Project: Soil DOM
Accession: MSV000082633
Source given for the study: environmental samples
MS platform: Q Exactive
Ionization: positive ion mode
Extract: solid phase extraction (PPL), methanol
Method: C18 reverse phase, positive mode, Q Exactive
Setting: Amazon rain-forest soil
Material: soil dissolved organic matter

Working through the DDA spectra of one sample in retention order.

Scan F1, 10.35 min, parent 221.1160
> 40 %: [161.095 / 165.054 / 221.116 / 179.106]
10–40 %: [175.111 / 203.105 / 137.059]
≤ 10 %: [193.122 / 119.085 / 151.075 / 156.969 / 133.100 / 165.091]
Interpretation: Ion formula C13H17O3+; adduct and structure open.
Peak formulas, by exact mass: 119.085 C9H11+ (loss of C4H6O3); 137.059 C8H9O2+ (loss of C5H8O); 161.095 C11H13O+ (loss of C2H4O2); 165.054 C9H9O3+ (loss of C4H8); 175.111 C12H15O+ (loss of CH2O2); 179.106 C11H15O2+ (loss of C2H2O); 193.122 C12H17O2+ (loss of CO); 203.105 C13H15O2+ (loss of H2O); 221.116 precursor

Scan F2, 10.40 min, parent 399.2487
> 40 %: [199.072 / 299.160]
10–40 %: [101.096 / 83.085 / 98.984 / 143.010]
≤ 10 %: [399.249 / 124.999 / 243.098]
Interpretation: Putatively Tri(butoxyethyl)phosphate (C18H39O7P, [M+H]+): CCCCOCCOP(=O)(OCCOCCCC)OCCOCCCC.
Peak formulas, by exact mass: 83.085 C6H11+; 98.984 H4O4P+; 101.096 C6H13O+; 124.999 C2H6O4P+; 143.010 C2H8O5P+; 199.072 C6H16O5P+; 243.098 C8H20O6P+ (loss of C10H20O); 299.160 C12H28O6P+ (loss of C6H12O); 399.249 precursor

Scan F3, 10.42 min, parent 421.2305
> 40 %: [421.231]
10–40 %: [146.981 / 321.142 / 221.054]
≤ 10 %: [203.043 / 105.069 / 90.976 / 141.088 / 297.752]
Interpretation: Likely formula C18H39O7P ([M+Na]+, ion C18H39NaO7P+). Likely class: Organic phosphoric acids and derivatives.
Chance of each structure for C18H39O7P [M+Na]+: Tri(butoxyethyl)phosphate, CCCCOCCOP(=O)(OCCOCCCC)OCCOCCCC, p=0.17; something else, p=0.83
Peak formulas, by exact mass: 105.069 C8H9+; 146.981 C2H5NaO4P+; 203.043 C6H13NaO4P+; 221.054 C6H15NaO5P+; 321.142 C12H27NaO6P+ (loss of C6H12O); 421.231 precursor

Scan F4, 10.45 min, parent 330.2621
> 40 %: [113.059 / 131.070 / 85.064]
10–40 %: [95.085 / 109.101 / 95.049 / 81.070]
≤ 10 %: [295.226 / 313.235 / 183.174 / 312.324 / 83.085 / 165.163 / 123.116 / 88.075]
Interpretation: Ion formula C18H36NO4+; adduct and structure open.
Peak formulas, by exact mass: 81.070 C6H9+; 83.085 C6H11+; 85.064 C5H9O+; 95.049 C6H7O+; 95.085 C7H11+; 109.101 C8H13+; 113.059 C6H9O2+; 131.070 C6H11O3+ (loss of C12H25NO); 165.163 C12H21+ (loss of C6H15NO4); 183.174 C12H23O+ (loss of C6H13NO3); 295.226 C18H31O3+ (loss of H2O + NH3); 313.235 C18H33O4+ (loss of NH3)

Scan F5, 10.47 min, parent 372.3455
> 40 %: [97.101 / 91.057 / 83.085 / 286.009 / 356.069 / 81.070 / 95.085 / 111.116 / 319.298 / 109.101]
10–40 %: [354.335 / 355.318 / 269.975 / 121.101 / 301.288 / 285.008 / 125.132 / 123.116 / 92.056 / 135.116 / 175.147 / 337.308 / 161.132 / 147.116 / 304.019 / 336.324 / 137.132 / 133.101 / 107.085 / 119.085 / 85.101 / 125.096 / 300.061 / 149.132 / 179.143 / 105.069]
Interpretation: Ion formula C22H46NO3+; adduct and structure open.
Peak formulas, by exact mass: 81.070 C6H9+; 83.085 C6H11+; 85.101 C6H13+; 95.085 C7H11+; 97.101 C7H13+; 105.069 C8H9+; 107.085 C8H11+; 109.101 C8H13+; 111.116 C8H15+; 119.085 C9H11+; 121.101 C9H13+; 123.116 C9H15+; 125.096 C8H13O+; 125.132 C9H17+; 133.101 C10H13+; 135.116 C10H15+; 137.132 C10H17+; 147.116 C11H15+; 149.132 C11H17+; 161.132 C12H17+; 175.147 C13H19+ (loss of C9H27NO3); 179.143 C12H19O+ (loss of C10H27NO2); 301.288 C22H37+ (loss of H9NO3); 319.298 C22H39O+ (loss of 2 H2O + NH3); 336.324 C22H42NO+ (loss of 2 H2O); 337.308 C22H41O2+ (loss of H2O + NH3); 354.335 C22H44NO2+ (loss of H2O); 355.318 C22H43O3+ (loss of NH3)

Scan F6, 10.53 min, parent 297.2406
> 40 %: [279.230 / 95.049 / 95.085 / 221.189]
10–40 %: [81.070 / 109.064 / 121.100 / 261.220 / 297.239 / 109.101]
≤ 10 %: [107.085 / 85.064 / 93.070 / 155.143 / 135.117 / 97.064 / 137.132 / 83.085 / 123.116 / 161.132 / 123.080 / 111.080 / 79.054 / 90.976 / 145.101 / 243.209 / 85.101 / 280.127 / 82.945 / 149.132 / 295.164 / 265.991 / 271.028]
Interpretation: Ion formula C18H33O3+; adduct and structure open.
Peak formulas, by exact mass: 79.054 C6H7+; 81.070 C6H9+; 83.085 C6H11+; 85.064 C5H9O+; 85.101 C6H13+; 93.070 C7H9+; 95.049 C6H7O+; 95.085 C7H11+; 97.064 C6H9O+; 107.085 C8H11+ (loss of C10H22O3); 109.064 C7H9O+ (loss of C11H24O2); 109.101 C8H13+ (loss of C10H20O3); 111.080 C7H11O+ (loss of C11H22O2); 121.100 C9H13+ (loss of C9H20O3); 123.080 C8H11O+ (loss of C10H22O2); 123.116 C9H15+ (loss of C9H18O3); 135.117 C10H15+ (loss of C8H18O3); 137.132 C10H17+ (loss of C8H16O3); 145.101 C11H13+ (loss of C7H20O3); 149.132 C11H17+ (loss of C7H16O3); 155.143 C10H19O+ (loss of C8H14O2); 161.132 C12H17+ (loss of C6H16O3); 221.189 C15H25O+ (loss of C3H8O2); 243.209 C18H27+ (loss of 3 H2O); 261.220 C18H29O+ (loss of 2 H2O); 279.230 C18H31O2+ (loss of H2O); 297.239 precursor

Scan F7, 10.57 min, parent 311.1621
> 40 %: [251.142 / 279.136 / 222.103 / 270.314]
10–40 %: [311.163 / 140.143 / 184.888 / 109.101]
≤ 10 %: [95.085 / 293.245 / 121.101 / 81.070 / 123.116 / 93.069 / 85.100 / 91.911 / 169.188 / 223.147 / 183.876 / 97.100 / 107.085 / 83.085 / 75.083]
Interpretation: Ion formula C20H23O3+; adduct and structure open.
Peak formulas, by exact mass: 81.070 C6H9+; 85.100 C6H13+; 93.069 C7H9+; 95.085 C7H11+; 97.100 C7H13+; 107.085 C8H11+; 109.101 C8H13+; 121.101 C9H13+ (loss of C11H10O3); 123.116 C9H15+ (loss of C11H8O3); 222.103 C16H14O+•; 223.147 C17H19+ (loss of C3H4O3); 251.142 C18H19O+ (loss of C2H4O2); 279.136 C19H19O2+ (loss of CH4O); 311.163 precursor

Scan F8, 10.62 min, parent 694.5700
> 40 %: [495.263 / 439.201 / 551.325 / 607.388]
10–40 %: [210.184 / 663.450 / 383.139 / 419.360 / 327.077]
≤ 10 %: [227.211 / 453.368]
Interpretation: Unassigned.

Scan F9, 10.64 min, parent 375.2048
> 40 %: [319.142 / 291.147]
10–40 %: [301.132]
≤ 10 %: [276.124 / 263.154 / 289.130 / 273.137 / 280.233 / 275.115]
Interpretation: Likely formula C24H26N2O2 ([M+H]+, ion C24H27N2O2+).
Peak formulas, by exact mass: 263.154 C18H19N2+ (loss of C6H8O2); 273.137 C19H17N2+ (loss of C5H10O2); 291.147 C19H19N2O+ (loss of C5H8O); 301.132 C20H17N2O+ (loss of C4H10O); 319.142 C20H19N2O2+ (loss of C4H8)

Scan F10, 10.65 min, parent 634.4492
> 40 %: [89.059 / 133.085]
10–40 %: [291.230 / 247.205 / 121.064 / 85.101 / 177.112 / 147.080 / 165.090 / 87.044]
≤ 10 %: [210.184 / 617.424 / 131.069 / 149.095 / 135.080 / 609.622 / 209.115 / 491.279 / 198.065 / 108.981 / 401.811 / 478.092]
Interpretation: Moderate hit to Nonoxynol-9, CCCCCCCCCc1ccc(OCCOCCOCCOCCOCCOCCOCCOCCOCCO)cc1; C33H60O10 as [M+NH4]+. The formula is firmer than the structure. (Benzenoids > Phenol ethers).
Peak formulas, by exact mass: 85.101 C6H13+; 87.044 C4H7O2+; 89.059 C4H9O2+; 121.064 C8H9O+; 131.069 C6H11O3+; 133.085 C6H13O3+; 135.080 C9H11O+; 147.080 C10H11O+; 149.095 C10H13O+; 165.090 C10H13O2+; 177.112 C8H17O4+; 247.205 C17H27O+; 291.230 C19H31O2+; 617.424 C33H61O10+ (loss of NH3)

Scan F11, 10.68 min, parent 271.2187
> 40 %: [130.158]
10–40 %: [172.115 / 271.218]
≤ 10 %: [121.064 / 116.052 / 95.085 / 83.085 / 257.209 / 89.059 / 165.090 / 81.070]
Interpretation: Likely formula C15H30N2S ([M+H]+, ion C15H31N2S+). Likely class: Thioureas.
Chance of each structure for C15H30N2S [M+H]+: 1,1-dibutyl-3-cyclohexylthiourea, CCCCN(CCCC)C(=S)NC1CCCCC1, p=0.36; 3-cyclohexyl-1,1-bis(2-methylpropyl)thiourea, CC(C)CN(CC(C)C)C(=S)NC1CCCCC1, p=0.15; something else, p=0.49
Peak formulas, by exact mass: 83.085 C6H11+ (loss of C9H20N2S); 95.085 C7H11+ (loss of C8H20N2S); 116.052 C5H10NS+ (loss of C10H21N); 130.158 C8H20N+ (loss of C7H11NS); 172.115 C9H18NS+ (loss of C6H13N); 271.218 precursor

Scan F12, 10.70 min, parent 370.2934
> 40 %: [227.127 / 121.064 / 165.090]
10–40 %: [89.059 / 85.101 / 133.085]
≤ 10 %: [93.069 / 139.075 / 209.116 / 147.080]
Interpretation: Likely formula C21H36O4 ([M+NH4]+, ion C21H40NO4+). Likely class: Phenol ethers.
Chance of each structure for C21H36O4 [M+NH4]+: CCCCCCC(C)(C)c1ccc(OCCOCCOCCO)cc1, p=0.29; something else, p=0.71
Peak formulas, by exact mass: 85.101 C6H13+; 93.069 C7H9+; 121.064 C8H9O+; 139.075 C8H11O2+; 165.090 C10H13O2+; 227.127 C12H19O4+ (loss of C9H21N)

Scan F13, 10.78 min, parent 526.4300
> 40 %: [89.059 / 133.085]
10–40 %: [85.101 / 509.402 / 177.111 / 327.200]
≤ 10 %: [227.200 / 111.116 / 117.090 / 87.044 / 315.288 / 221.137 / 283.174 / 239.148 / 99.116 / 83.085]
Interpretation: Likely formula C27H56O8 ([M+NH4]+, ion C27H60NO8+). Likely class: Organooxygen compounds.
Chance of each structure for C27H56O8 [M+NH4]+: CCCCCCCCCCCCCOCCOCCOCCOCCOCCOCCOCCO, p=0.19; CCCCCCCCCCCC(C)OCCOCCOCCOCCOCCOCCOCCO (in silico), p=0.10; something else, p=0.71
Peak formulas, by exact mass: 85.101 C6H13+; 87.044 C4H7O2+; 111.116 C8H15+; 117.090 C6H13O2+; 227.200 C14H27O2+; 327.200 C14H31O8+ (loss of C13H29N); 509.402 C27H57O8+ (loss of NH3)

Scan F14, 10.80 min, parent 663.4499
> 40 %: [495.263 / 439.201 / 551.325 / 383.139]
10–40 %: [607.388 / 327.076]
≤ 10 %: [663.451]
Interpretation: Putatively Tris(2,4-di-tert-butylphenyl)phosphate (C42H63O4P, [M+H]+): CC(C)(C)c1ccc(OP(=O)(Oc2ccc(C(C)(C)C)cc2C(C)(C)C)Oc2ccc(C(C)(C)C)cc2C(C)(C)C)c(C(C)(C)C)c1. Belongs to Organic acids and derivatives > Organic phosphoric acids and derivatives.
Peak formulas, by exact mass: 383.139 C22H24O4P+; 439.201 C26H32O4P+; 495.263 C30H40O4P+ (loss of C12H24); 551.325 C34H48O4P+ (loss of C8H16); 607.388 C38H56O4P+ (loss of C4H8); 663.451 precursor

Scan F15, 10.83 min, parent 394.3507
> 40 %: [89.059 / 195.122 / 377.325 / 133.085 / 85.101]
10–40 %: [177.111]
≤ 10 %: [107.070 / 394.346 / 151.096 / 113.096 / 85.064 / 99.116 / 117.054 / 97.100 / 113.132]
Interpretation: Likely formula C21H44O5 ([M+NH4]+, ion C21H48NO5+). Likely class: Organooxygen compounds.
Chance of each structure for C21H44O5 [M+NH4]+: 2-[2-[2-(2-tridecoxyethoxy)ethoxy]ethoxy]ethanol, CCCCCCCCCCCCCOCCOCCOCCOCCO, p=0.39; 2-[2-[2-[2-(11-methyldodecoxy)ethoxy]ethoxy]ethoxy]ethanol, CC(C)CCCCCCCCCCOCCOCCOCCOCCO, p=0.11; CCCCCCCCCC(C)CCOCCOCCOCCOCCO (in silico), p=0.03; something else, p=0.47
Peak formulas, by exact mass: 85.064 C5H9O+; 85.101 C6H13+; 99.116 C7H15+; 107.070 C4H11O3+; 113.096 C7H13O+; 151.096 C6H15O4+; 195.122 C8H19O5+ (loss of C13H29N); 377.325 C21H45O5+ (loss of NH3)

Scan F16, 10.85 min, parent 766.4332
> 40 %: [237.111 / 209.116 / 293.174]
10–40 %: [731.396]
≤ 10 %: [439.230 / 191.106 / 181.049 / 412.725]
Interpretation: Unknown.

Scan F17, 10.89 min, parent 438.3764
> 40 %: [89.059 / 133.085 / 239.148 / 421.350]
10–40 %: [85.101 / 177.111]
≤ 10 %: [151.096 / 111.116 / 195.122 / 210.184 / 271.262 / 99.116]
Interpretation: Likely formula C23H48O6 ([M+NH4]+, ion C23H52NO6+). Likely class: Organooxygen compounds.
Chance of each structure for C23H48O6 [M+NH4]+: 2-[2-[2-[2-(2-tridecoxyethoxy)ethoxy]ethoxy]ethoxy]ethanol, CCCCCCCCCCCCCOCCOCCOCCOCCOCCO, p=0.30; something else, p=0.70
Peak formulas, by exact mass: 85.101 C6H13+; 151.096 C6H15O4+; 239.148 C10H23O6+ (loss of C13H29N); 421.350 C23H49O6+ (loss of NH3)

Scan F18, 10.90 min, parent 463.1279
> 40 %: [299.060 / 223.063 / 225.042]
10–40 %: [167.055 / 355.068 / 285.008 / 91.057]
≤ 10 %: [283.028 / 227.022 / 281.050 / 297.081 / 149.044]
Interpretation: Ion formula C23H22F3N2O3S+; adduct and structure open.
Peak formulas, by exact mass: 91.057 C4H11S+; 297.081 C20H10FN2+ (loss of C3H12F2O3S); 299.060 C16H13NO3S+•
